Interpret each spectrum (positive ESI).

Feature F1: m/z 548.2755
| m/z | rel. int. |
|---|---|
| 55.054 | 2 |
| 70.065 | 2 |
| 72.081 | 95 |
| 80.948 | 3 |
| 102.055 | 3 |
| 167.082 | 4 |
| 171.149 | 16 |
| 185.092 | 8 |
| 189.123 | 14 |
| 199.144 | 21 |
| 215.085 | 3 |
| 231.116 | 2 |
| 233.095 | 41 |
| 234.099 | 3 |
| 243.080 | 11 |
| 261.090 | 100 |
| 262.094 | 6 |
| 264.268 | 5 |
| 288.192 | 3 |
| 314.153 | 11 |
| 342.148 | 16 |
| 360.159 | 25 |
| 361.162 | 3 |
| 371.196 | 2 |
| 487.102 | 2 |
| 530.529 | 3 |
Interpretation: Fragments: 360.159 C15H26N3O5S+, 199.144 C10H19N2O2+, 171.149 C9H19N2O+, 72.081 C4H10N+. Likely formula C23H41N5O8S ([M+H]+, ion C23H42N5O8S+). Class: Carboxylic acids and derivatives. Estimated probability 0.97. Energy setting: 30.
Candidates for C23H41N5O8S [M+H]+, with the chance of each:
CSCCC(NC(=O)C(N)CCC(=O)O)C(=O)NC(C(=O)NC(C(=O)NC(C)C(=O)O)C(C)C)C(C)C (in silico) 11%
none of these 89%

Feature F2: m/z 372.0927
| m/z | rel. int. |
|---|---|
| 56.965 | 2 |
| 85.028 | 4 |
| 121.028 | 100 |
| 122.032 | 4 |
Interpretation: Assigned ions: 121.028 C7H5O2+, 85.028 C4H5O2+. Ion formula C15H18NO10+; adduct and structure open. Estimated probability 1.00. Energy setting: 50.

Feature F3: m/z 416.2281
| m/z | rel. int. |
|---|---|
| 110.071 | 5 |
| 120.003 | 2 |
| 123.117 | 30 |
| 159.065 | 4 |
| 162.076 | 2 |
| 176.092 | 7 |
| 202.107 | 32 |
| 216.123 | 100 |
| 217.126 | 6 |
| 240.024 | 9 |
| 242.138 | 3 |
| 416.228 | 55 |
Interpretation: Fragments: 216.123 C10H18NO4+, 202.107 C9H16NO4+, 123.117 C9H15+. Likely formula C20H33NO8 ([M+H]+, ion C20H34NO8+). Estimated probability 0.95. Energy setting: 25.
Candidates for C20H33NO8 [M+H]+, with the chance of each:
COC(=O)CCC(=O)OCCN1C(C)(C)CC(OC(=O)CCC(=O)O)CC1(C)C (in silico) 17%
none of these 83%

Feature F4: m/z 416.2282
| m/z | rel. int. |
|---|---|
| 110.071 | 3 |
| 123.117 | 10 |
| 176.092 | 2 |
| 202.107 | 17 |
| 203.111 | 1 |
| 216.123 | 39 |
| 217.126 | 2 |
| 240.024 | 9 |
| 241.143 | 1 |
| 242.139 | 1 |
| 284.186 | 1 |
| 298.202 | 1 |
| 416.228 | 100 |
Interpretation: Assigned ions: 216.123 C10H18NO4+, 202.107 C9H16NO4+, 176.092 C7H14NO4+, 123.117 C9H15+. Likely formula C20H33NO8 ([M+H]+, ion C20H34NO8+). Estimated probability 0.93. Energy setting: 20.
Candidates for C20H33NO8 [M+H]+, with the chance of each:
COC(=O)CCC(=O)OCCN1C(C)(C)CC(OC(=O)CCC(=O)O)CC1(C)C (in silico) 17%
none of these 83%

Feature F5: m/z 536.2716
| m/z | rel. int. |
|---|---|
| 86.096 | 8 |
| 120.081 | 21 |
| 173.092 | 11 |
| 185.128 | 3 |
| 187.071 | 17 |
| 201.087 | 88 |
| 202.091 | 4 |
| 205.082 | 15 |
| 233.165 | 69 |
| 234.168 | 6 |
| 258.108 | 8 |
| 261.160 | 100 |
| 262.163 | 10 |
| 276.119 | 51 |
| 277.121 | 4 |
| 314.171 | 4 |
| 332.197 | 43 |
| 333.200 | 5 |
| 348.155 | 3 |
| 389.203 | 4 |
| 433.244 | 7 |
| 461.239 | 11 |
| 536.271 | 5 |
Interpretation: Likely formula C25H37N5O8 ([M+H]+, ion C25H38N5O8+). Class: Polypeptides. Estimated probability 0.97. Energy setting: 25.

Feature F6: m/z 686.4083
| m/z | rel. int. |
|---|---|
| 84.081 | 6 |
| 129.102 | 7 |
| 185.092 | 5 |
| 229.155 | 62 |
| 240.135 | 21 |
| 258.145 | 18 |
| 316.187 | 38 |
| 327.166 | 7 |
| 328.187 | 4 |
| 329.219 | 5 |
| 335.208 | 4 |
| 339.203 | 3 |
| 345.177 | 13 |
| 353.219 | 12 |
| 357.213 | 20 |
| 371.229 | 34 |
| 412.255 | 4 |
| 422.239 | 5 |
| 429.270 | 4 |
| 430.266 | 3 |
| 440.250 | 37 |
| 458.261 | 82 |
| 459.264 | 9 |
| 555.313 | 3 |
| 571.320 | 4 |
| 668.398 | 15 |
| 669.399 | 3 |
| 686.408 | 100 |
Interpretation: Likely formula C31H55N7O10 ([M+H]+, ion C31H56N7O10+). Class: Polypeptides. Estimated probability 0.98. Energy setting: 25.

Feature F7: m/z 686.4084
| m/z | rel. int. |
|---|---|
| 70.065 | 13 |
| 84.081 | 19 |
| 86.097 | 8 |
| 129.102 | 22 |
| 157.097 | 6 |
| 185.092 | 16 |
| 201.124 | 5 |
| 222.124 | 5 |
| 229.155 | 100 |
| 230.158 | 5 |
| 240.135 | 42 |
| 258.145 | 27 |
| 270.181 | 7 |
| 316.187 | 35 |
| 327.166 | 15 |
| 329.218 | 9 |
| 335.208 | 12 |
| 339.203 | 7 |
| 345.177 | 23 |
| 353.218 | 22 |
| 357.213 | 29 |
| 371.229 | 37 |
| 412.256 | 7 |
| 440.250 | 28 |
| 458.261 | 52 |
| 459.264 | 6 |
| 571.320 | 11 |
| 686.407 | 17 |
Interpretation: Main product ions: 458.261 C20H36N5O7+, 371.229 C17H31N4O5+, 357.213 C16H29N4O5+, 316.187 C14H26N3O5+, 240.135 C11H18N3O3+, 229.155 C11H21N2O3+. Likely formula C31H55N7O10 ([M+H]+, ion C31H56N7O10+). Class: Polypeptides. Estimated probability 0.97. Energy setting: 30.

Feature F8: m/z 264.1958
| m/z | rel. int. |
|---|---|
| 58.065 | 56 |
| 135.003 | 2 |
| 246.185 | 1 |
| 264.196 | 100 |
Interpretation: Ion formula C16H26NO2+; adduct and structure open. Estimated probability 0.99. Energy setting: 10.
Candidates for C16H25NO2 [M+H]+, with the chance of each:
Tramadol, COc1cccc(C2(O)CCCCC2CN(C)C)c1 6%
Desvenlafaxine, CN(C)CC(c1ccc(O)cc1)C1(O)CCCCC1 4%
none of these 90%

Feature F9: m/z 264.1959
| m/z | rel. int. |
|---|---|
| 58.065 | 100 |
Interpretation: Ion formula C16H26NO2+; adduct and structure open. Estimated probability 0.99. Energy setting: 25.
Candidates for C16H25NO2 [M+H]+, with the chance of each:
Tramadol, COc1cccc(C2(O)CCCCC2CN(C)C)c1 6%
Desvenlafaxine, CN(C)CC(c1ccc(O)cc1)C1(O)CCCCC1 4%
none of these 90%

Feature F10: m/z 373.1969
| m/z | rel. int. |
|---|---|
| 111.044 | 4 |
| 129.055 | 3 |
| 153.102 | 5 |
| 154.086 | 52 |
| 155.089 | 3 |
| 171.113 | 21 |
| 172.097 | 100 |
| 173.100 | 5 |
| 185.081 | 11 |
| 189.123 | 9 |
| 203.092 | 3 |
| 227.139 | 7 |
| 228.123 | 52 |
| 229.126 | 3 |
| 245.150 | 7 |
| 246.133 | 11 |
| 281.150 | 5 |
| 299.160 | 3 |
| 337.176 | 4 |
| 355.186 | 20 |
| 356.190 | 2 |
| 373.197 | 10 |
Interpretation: Fragments: 355.186 C17H27N2O6+, 246.133 C11H20NO5+, 228.123 C11H18NO4+, 172.097 C8H14NO3+, 171.113 C8H15N2O2+, 154.086 C8H12NO2+. Likely formula C17H28N2O7 ([M+H]+, ion C17H29N2O7+). Estimated probability 0.93. Energy setting: 25.

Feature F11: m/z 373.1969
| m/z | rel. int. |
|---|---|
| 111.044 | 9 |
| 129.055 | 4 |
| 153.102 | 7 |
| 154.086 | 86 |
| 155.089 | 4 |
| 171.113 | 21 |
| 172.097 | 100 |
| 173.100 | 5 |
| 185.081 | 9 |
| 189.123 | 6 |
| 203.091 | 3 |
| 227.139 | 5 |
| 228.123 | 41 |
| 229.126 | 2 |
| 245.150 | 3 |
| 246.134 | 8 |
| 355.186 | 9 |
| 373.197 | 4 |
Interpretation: Fragment formulas: 172.097 C8H14NO3+, 154.086 C8H12NO2+. Likely formula C17H28N2O7 ([M+H]+, ion C17H29N2O7+). Estimated probability 0.93. Energy setting: 30.

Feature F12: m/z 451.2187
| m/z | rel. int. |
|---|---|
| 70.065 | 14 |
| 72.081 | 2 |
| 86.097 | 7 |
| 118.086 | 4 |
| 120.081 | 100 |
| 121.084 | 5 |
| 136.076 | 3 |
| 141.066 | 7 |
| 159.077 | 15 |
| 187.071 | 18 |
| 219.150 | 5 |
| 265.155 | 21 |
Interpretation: Likely formula C21H30N4O7 ([M+H]+, ion C21H31N4O7+). Class: Polypeptides. Estimated probability 0.97. Energy setting: 30.
Candidates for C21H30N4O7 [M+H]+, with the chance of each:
CC(N)C(=O)NC(CC(=O)O)C(=O)NC(Cc1ccccc1)C(=O)NC(C(=O)O)C(C)C (in silico) 18%
none of these 82%

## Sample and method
Organism listed for the study: Homo sapiens
Data set: Recurrent unidentified spectra of human plasma (consensus spectra)
